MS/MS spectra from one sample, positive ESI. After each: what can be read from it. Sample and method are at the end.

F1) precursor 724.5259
67.0544,16 <C5H7+>
81.0699,15 <C6H9+>
93.0698,12 <C7H9+>
95.0855,15 <C7H11+>
119.0854,15 <C9H11+>
184.0735,24 <C5H15NO4P+>
203.1795,18 <C15H23+>
266.2838,13 <C18H36N+>
361.2732,100 <C23H37O3+>
364.2607,40 <C18H39NO4P+>
Call: Composition C41H75NO7P+; not identified further. Retention time: 13.9 min.

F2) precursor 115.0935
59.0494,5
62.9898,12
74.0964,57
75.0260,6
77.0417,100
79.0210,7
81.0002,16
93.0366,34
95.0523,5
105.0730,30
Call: Not annotated. Retention time: 14.0 min.

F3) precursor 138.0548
68.0496,2
69.0336,26 <C4H5O+ (loss of C3H3NO)>
82.0651,10 <C5H8N+ (loss of C2O2)>
96.0443,83 <C5H6NO+ (loss of C2H2O)>
97.0284,8 <C5H5O2+ (loss of C2H3N)>
110.0600,7 <C6H8NO+ (loss of CO)>
138.0549,100 <C7H8NO2+ precursor>
Call: Composition C7H8NO2+; not identified further. Possibly formed in the source. Retention time: 13.9 min.

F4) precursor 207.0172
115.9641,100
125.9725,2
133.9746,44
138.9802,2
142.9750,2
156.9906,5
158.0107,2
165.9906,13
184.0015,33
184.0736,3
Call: Unknown. Retention time: 14.1 min.

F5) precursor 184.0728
58.0653,1
60.0810,7 <C3H10N+>
71.0729,1
86.0964,25 <C5H12N+ (loss of H3PO4)>
104.1070,1
115.9640,1
118.9672,1
124.9998,14 <C2H6O4P+ (loss of C3H9N)>
184.0733,100 <C5H15NO4P+ precursor>
Call: Composition C5H15NO4P+; not identified further. Retention time: 14.2 min.

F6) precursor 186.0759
84.0442,3
96.0444,6 <C5H6NO+ (loss of C3H6O3)>
98.0599,9 <C5H8NO+ (loss of C3H4O3)>
109.0285,4
126.0549,33 <C6H8NO2+ (loss of C2H4O2)>
127.0387,5 <C6H7O3+ (loss of C2H5NO)>
138.0549,100 <C7H8NO2+ (loss of CH4O2)>
144.0655,47 <C6H10NO3+ (loss of C2H2O)>
168.0654,25 <C8H10NO3+ (loss of H2O)>
186.0759,45 <C8H12NO4+ precursor>
Call: Composition C8H12NO4+; not identified further. Retention time: 13.7 min.
Candidates, with the chance of each: N-acetylglucosamine, CC(=O)NC1C(O)OC(CO)C(O)C1O as [M+H-2H2O]+: 0.30 | N-Acetyl-D-Mannosamine, CC(=O)NC(C=O)C(O)C(O)C(O)CO as [M+H-2H2O]+: 0.13 | CC(=O)NC1C2OCC(O2)C(O)C1O as [M+H-H2O]+: 0.09 | 2-Acetamidoglucal, CC(=O)NC1=COC(CO)C(O)C1O as [M+H-H2O]+: 0.08 | CC(=O)NC1=CC(O)C(CO)OC1O as [M+H-H2O]+: 0.06 | none of these: 0.34

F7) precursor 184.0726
60.0810,7 <C3H10N+>
86.0964,24 <C5H12N+ (loss of H3PO4)>
98.9841,1
104.1072,1
118.9671,1
119.9679,1
124.9998,15 <C2H6O4P+ (loss of C3H9N)>
184.0733,100 <C5H15NO4P+ precursor>
Call: Composition C5H15NO4P+; not identified further. Retention time: 14.3 min.

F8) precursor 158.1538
57.0701,5 <C4H9+>
97.0961,2
102.0913,19 <C5H12NO+ (loss of C4H8)>
158.1539,100 <C9H20NO+ precursor>
Call: Likely formula C9H19NO ([M+H]+, ion C9H20NO+). Retention time: 14.1 min.
Candidates for C9H19NO [M+H]+, with the chance of each: N-tert-butyl-2,2-dimethylpropanamide, CC(C)(C)NC(=O)C(C)(C)C: 0.12 | N,N-dibutylformamide, CCCCN(C=O)CCCC: 0.05 | 3-(tert-butylamino)pentan-2-one, CCC(NC(C)(C)C)C(C)=O: 0.04 | none of these: 0.79

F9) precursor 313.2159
85.0647,13 <C5H9O+>
121.0646,11 <C8H9O+>
211.1481,12 <C16H19+>
229.1588,22 <C16H21O+ (loss of C5H8O)>
253.1946,21 <C19H25+ (loss of C2H4O2)>
255.1742,10 <C18H23O+ (loss of C3H6O)>
269.1896,11 <C19H25O+ (loss of C2H4O)>
271.2053,35 <C19H27O+ (loss of C2H2O)>
295.2052,50 <C21H27O+ (loss of H2O)>
313.2160,100 <C21H29O2+ precursor>
Call: Composition C21H29O2+; not identified further. Retention time: 13.7 min.

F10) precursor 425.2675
95.0855,9 <C7H11+>
184.0733,86 <C9H12O4+•>
197.1309,10
237.1630,21 <C18H21+>
239.1784,12 <C18H23+>
253.1954,9 <C19H25+>
361.2522,26 <C26H33O+ (loss of CH2O2 + H2O)>
379.2626,100 <C26H35O2+ (loss of CH2O2)>
407.2575,19 <C27H35O3+ (loss of H2O)>
425.2678,55 <C27H37O4+ precursor>
Call: Formula only (level 4): ion C27H37O4+; adduct uncertain. Retention time: 13.9 min.

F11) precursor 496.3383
86.0964,7 <C5H12N+>
104.1069,52 <C5H14NO+>
184.0733,100 <C5H15NO4P+>
478.3273,7 <C24H49NO6P+ (loss of H2O)>
496.3388,23 <C24H51NO7P+ precursor>
Call: Level 3: LPC 16:0 | C24H50NO7P | [M+H]+. The spectrum gives chain length, not branching or attachment site. Retention time: 14.1 min.

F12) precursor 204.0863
61.0287,4
84.0443,33 <C4H6NO+>
98.0601,4 <C5H8NO+>
112.9665,3
126.0549,100 <C6H8NO2+ (loss of C2H6O3)>
138.0549,72 <C7H8NO2+ (loss of CH6O3)>
144.0655,23 <C6H10NO3+ (loss of C2H4O2)>
168.0654,16 <C8H10NO3+ (loss of 2 H2O)>
186.0759,8 <C8H12NO4+ (loss of H2O)>
204.0865,15 <C8H14NO5+ precursor>
Call: Composition C8H14NO5+; not identified further. Likely class: Organooxygen compounds. Retention time: 13.9 min.

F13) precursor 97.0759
54.0341,2 <C3H4N+ (loss of C2H5N)>
55.0546,3 <C4H7+ (loss of CH2N2)>
56.0498,25 <C3H6N+ (loss of C2H3N)>
57.0575,3
68.0496,3 <C4H6N+ (loss of CH3N)>
70.0652,21 <C4H8N+ (loss of HCN)>
80.0494,10 <C5H6N+ (loss of NH3)>
82.0525,6
84.0613,1
97.0760,100 <C5H9N2+ precursor>
Call: Composition C5H9N2+; not identified further. Retention time: 14.3 min.

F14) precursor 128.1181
59.0607,6 <C2H7N2+ (loss of C4H7N)>
70.0652,19 <C4H8N+ (loss of C2H6N2)>
77.0417,11
82.0650,7 <C5H8N+ (loss of CH6N2)>
85.0070,6
85.0761,7 <C4H9N2+ (loss of C2H5N)>
92.0797,7
105.0732,16
111.0917,100 <C6H11N2+ (loss of NH3)>
128.1181,41 <C6H14N3+ precursor>
Call: Composition C6H14N3+; not identified further. Retention time: 14.1 min.

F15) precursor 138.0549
68.0496,2
69.0336,26 <C4H5O+ (loss of C3H3NO)>
82.0651,10 <C5H8N+ (loss of C2O2)>
96.0443,84 <C5H6NO+ (loss of C2H2O)>
97.0284,7 <C5H5O2+ (loss of C2H3N)>
110.0601,6 <C6H8NO+ (loss of CO)>
138.0549,100 <C7H8NO2+ precursor>
Call: Composition C7H8NO2+; not identified further. Retention time: 13.7 min.

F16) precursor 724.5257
67.0543,12 <C5H7+>
81.0699,16 <C6H9+>
91.0542,13 <C7H7+>
95.0855,16 <C7H11+>
119.0855,14 <C9H11+>
121.1012,12 <C9H13+>
203.1795,17 <C15H23+>
266.2844,14 <C18H36N+>
361.2733,100 <C23H37O3+>
364.2607,42 <C18H39NO4P+>
Call: Composition C41H75NO7P+; not identified further. Retention time: 14.1 min.

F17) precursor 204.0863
61.0287,4
84.0444,31 <C4H6NO+>
96.0444,2
98.0600,4 <C5H8NO+>
126.0549,100 <C6H8NO2+ (loss of C2H6O3)>
138.0549,63 <C7H8NO2+ (loss of CH6O3)>
144.0655,17 <C6H10NO3+ (loss of C2H4O2)>
168.0655,13 <C8H10NO3+ (loss of 2 H2O)>
186.0760,7 <C8H12NO4+ (loss of H2O)>
204.0866,13 <C8H14NO5+ precursor>
Call: Composition C8H14NO5+; not identified further. Retention time: 13.8 min.

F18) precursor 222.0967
84.0443,5 <C4H6NO+>
98.0601,6 <C5H8NO+>
126.0549,31 <C6H8NO2+ (loss of C2H8O4)>
138.0549,100 <C7H8NO2+ (loss of CH8O4)>
144.0654,24 <C6H10NO3+ (loss of C2H6O3)>
168.0654,32 <C8H10NO3+ (loss of 3 H2O)>
177.1274,4
186.0758,19 <C8H12NO4+ (loss of 2 H2O)>
204.0863,16 <C8H14NO5+ (loss of H2O)>
Call: N-acetylglucosamine, C8H15NO6, [M+H]+, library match (level 2). SMILES CC(=O)NC1C(O)OC(CO)C(O)C1O Alternative with the same formula: N-Acetyl-D-Mannosamine (CC(=O)NC(C=O)C(O)C(O)C(O)CO). Retention time: 13.8 min.

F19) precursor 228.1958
81.0697,37 <C6H9+>
83.0854,60 <C6H11+>
92.0811,28
95.0854,80 <C7H11+>
97.1011,39 <C7H13+>
109.1010,74 <C8H13+>
175.1485,100 <C13H19+ (loss of 2 H2O + NH3)>
193.1586,59 <C13H21O+ (loss of H2O + NH3)>
211.1700,23 <C13H23O2+ (loss of NH3)>
228.1960,38 <C13H26NO2+ precursor>
Call: Composition C13H26NO2+; not identified further. Retention time: 13.9 min.

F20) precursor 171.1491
55.0545,3 <C4H7+>
72.0445,34 <C3H6NO+ (loss of C6H13N)>
83.0856,7 <C6H11+ (loss of C3H8N2O)>
89.0709,64 <C3H9N2O+ (loss of C6H10)>
171.1491,100 <C9H19N2O+ precursor>
Call: Likely formula C9H18N2O ([M+H]+, ion C9H19N2O+). Retention time: 14.2 min.
Candidates for C9H18N2O [M+H]+, with the chance of each: 3-Cyclohexyl-1,1-dimethylurea, CN(C)C(=O)NC1CCCCC1: 0.28 | none of these: 0.72

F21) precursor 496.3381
86.0964,5 <C5H12N+>
104.1069,42 <C5H14NO+>
184.0732,100 <C5H15NO4P+>
478.3288,7 <C24H49NO6P+ (loss of H2O)>
496.3395,21 <C24H51NO7P+ precursor>
Call: lysophosphatidylcholine; LPC 16:0; C24H50NO7P; [M+H]+. Retention time: 13.9 min.

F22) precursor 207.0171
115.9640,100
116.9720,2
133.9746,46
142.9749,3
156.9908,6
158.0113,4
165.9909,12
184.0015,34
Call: Not annotated. Retention time: 14.4 min.

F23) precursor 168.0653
81.0334,3
96.0443,35 <C5H6NO+ (loss of C3H4O2)>
96.9951,14
98.0602,11 <C5H8NO+ (loss of C3H2O2)>
117.9593,19
118.9674,4
126.0549,35 <C6H8NO2+ (loss of C2H2O)>
135.9700,8
138.0549,100 <C7H8NO2+ (loss of CH2O)>
168.0652,5 <C8H10NO3+ precursor>
Call: Composition C8H10NO3+; not identified further. Possibly formed in the source. Retention time: 13.8 min.

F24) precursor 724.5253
67.0543,14 <C5H7+>
81.0700,17 <C6H9+>
93.0698,13 <C7H9+>
95.0855,16 <C7H11+>
119.0854,15 <C9H11+>
184.0736,21 <C5H15NO4P+>
203.1795,17 <C15H23+>
266.2837,15 <C18H36N+>
361.2732,100 <C23H37O3+>
364.2607,43 <C18H39NO4P+>
Call: Composition C41H75NO7P+; not identified further. Likely class: Glycerophospholipids. Retention time: 13.7 min.

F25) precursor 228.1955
69.0699,20 <C5H9+>
81.0699,30 <C6H9+>
83.0856,44 <C6H11+>
95.0855,83 <C7H11+>
97.1012,36 <C7H13+>
109.1012,64 <C8H13+>
151.1481,19 <C11H19+ (loss of C2H7NO2)>
175.1482,100 <C13H19+ (loss of 2 H2O + NH3)>
193.1590,54 <C13H21O+ (loss of H2O + NH3)>
228.1989,27
Call: Composition C13H26NO2+; not identified further. Retention time: 13.7 min.

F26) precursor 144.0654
69.0336,6 <C4H5O+ (loss of C2H5NO2)>
71.0492,6 <C4H7O+ (loss of C2H3NO2)>
72.0445,5 <C3H6NO+ (loss of C3H4O2)>
98.0601,8 <C5H8NO+ (loss of CH2O2)>
99.0440,14 <C5H7O2+ (loss of CH3NO)>
101.0234,5 <C4H5O3+ (loss of C2H5N)>
109.0283,8 <C6H5O2+ (loss of H2O + NH3)>
120.9650,10
126.0550,11 <C6H8NO2+ (loss of H2O)>
144.0656,100 <C6H10NO3+ precursor>
Call: Composition C6H10NO3+; not identified further. Possibly formed in the source. Retention time: 13.7 min.

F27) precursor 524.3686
60.0810,2
86.0963,8 <C5H12N+>
104.1069,61 <C5H14NO+>
184.0733,100 <C5H15NO4P+>
185.0763,3
186.0784,2
506.3604,9 <C26H53NO6P+ (loss of H2O)>
524.3706,30 <C26H55NO7P+ precursor>
Call: Level 3: LPC 18:0 | C26H54NO7P | [M+H]+. Retention time: 14.0 min.

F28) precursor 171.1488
55.0544,4 <C4H7+>
72.0443,29 <C3H6NO+ (loss of C6H13N)>
83.0853,7 <C6H11+ (loss of C3H8N2O)>
89.0708,54 <C3H9N2O+ (loss of C6H10)>
156.8801,4
171.1490,100 <C9H19N2O+ precursor>
Call: Likely formula C9H18N2O ([M+H]+, ion C9H19N2O+). Retention time: 14.3 min.
Candidates for C9H18N2O [M+H]+, with the chance of each: 3-Cyclohexyl-1,1-dimethylurea, CN(C)C(=O)NC1CCCCC1: 0.28 | none of these: 0.72

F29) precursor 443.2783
145.1009,15 <C11H13+>
157.0862,28 <C8H13O3+>
184.0733,100 <C9H12O4+•>
239.1794,30 <C18H23+>
241.1955,47 <C18H25+>
285.1851,19 <C19H25O2+>
379.2619,32 <C26H35O2+ (loss of CH2O2 + H2O)>
407.2560,16
425.2679,22 <C27H37O4+ (loss of H2O)>
443.2768,24 <C27H39O5+ precursor>
Call: Precursor ion composition C27H39O5+; no structure assigned. Retention time: 13.9 min.

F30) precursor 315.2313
85.0648,7 <C5H9O+>
111.0806,7 <C7H11O+>
147.1169,8 <C11H15+>
215.1425,6 <C15H19O+>
239.1794,7 <C18H23+ (loss of C3H8O2)>
255.2104,40 <C19H27+ (loss of C2H4O2)>
273.2209,8 <C19H29O+ (loss of C2H2O)>
279.2108,11 <C21H27+ (loss of 2 H2O)>
297.2210,71 <C21H29O+ (loss of H2O)>
315.2316,100 <C21H31O2+ precursor>
Call: Composition C21H31O2+; not identified further. Retention time: 13.9 min.
Candidates, with the chance of each: CC(=O)C1CCC2(O)C3CCC4=CC(O)CCC4(C)C3CCC12C as [M+H-H2O]+: 0.04 | 16-Dehydropregnenolone, CC(=O)C1=CCC2C3CC=C4CC(O)CCC4(C)C3CCC12C as [M+H]+: 0.04 | 7alpha-hydroxypregnenolone, CC(=O)C1CCC2C3C(O)C=C4CC(O)CCC4(C)C3CCC12C as [M+H-H2O]+: 0.03 | CC(=O)C1CCC2C3CC(O)C4CC(O)CCC4(C)C3=CCC12C as [M+H-H2O]+: 0.03 | none of these: 0.86

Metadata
Organism or sample type: Homo sapiens
Preparation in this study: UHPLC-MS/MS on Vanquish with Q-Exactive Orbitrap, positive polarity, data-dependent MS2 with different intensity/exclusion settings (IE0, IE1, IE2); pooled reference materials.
Sample metadata: material: meconium; method: LC-MS/MS positive, data-dependent MS2 setting IE0
Title: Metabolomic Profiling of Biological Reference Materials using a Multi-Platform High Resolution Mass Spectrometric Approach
